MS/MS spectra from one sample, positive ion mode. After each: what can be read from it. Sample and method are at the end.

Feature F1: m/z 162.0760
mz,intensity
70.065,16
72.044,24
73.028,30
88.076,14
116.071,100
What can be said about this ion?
Fragment formulas: 116.071 C5H10NO2+, 73.028 C3H5O2+. Ion C6H12NO4+, likely [M+H]+ of C6H11NO4; structure open. Class: Carboxylic acids and derivatives. Estimated probability 0.90. Eluted at 2.2 min. Collision energy 57.

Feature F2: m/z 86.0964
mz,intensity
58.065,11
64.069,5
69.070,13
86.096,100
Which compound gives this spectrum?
Fragment formulas: 69.070 C5H9+, 58.065 C3H8N+. Composition C5H12N+; not identified further. May be an in-source fragment. Estimated probability 1.00. Eluted at 2.3 min. Collision energy 57.

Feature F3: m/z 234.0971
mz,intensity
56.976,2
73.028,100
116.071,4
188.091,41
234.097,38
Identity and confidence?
Assigned ions: 188.091 C8H14NO4+, 116.071 C5H10NO2+, 73.028 C3H5O2+. Composition C9H16NO6+; not identified further. Class: Carboxylic acids and derivatives. Estimated probability 0.99. Eluted at 2.3 min. Collision energy 57.
Possible structures for C9H15NO6 [M+H]+ (probability): 2-[bis(2-formyloxyethyl)amino]ethyl formate, O=COCCN(CCOC=O)CCOC=O, p=0.42 | 3-[bis(2-formyloxyethyl)amino]propanoic acid, O=COCCN(CCOC=O)CCC(=O)O, p=0.05 | 3-[bis(2-carboxyethyl)amino]propanoic acid, O=C(O)CCN(CCC(=O)O)CCC(=O)O, p=0.04 | other, p=0.49

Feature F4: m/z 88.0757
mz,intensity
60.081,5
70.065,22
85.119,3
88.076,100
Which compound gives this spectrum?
Peaks explained: 70.065 C4H8N+, 60.081 C3H10N+. Composition C4H10NO+; not identified further. Estimated probability 1.00. Eluted at 2.3 min. Collision energy 57.

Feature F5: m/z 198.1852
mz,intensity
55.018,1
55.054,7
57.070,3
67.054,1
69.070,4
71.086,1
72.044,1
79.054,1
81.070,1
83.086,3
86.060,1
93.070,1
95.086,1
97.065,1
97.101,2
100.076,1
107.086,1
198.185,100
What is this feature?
Fragments: 83.086 C6H11+, 69.070 C5H9+, 55.054 C4H7+. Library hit: Azacyclotridecan-2-one; C12H23NO; [M+H]+; O=C1CCCCCCCCCCCN1. The spectrum does not separate it from N-Octyl-2-pyrrolidone (CCCCCCCCN1CCCC1=O). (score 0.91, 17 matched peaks). Eluted at 2.3 min. Collision energy 57.

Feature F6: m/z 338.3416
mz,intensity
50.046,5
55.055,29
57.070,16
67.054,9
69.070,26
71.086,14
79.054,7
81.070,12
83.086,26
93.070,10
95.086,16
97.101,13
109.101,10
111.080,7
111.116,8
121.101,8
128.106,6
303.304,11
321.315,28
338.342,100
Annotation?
Fragments: 321.315 C22H41O+, 95.086 C7H11+, 83.086 C6H11+, 69.070 C5H9+, 57.070 C4H9+, 55.055 C4H7+. Tentative: FA 22:1 amide (C22H43NO, [M+H]+). Double-bond position and branching are not determined. Class: fatty acid amide. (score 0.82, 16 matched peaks). Eluted at 2.4 min. Collision energy 57.

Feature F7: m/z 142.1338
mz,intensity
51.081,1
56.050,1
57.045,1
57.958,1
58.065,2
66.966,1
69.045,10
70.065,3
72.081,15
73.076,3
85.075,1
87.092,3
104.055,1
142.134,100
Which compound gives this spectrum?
Fragments: 87.092 C4H11N2+, 72.081 C4H10N+, 70.065 C4H8N+, 69.045 C3H5N2+. Ion C7H16N3+, likely [M+H]+ of C7H15N3; structure open. Estimated probability 0.80. Eluted at 2.4 min. Collision energy 57.

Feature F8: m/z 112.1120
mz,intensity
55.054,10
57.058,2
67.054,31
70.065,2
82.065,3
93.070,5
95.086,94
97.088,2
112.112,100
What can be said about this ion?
Assigned ions: 95.086 C7H11+, 67.054 C5H7+, 55.054 C4H7+. Composition C7H14N+; not identified further. Estimated probability 1.00. Eluted at 2.5 min. Collision energy 57.

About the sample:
Acquired on: Thermo Q Exactive HF hybrid Orbitrap
Sample metadata: run type: blank
Project: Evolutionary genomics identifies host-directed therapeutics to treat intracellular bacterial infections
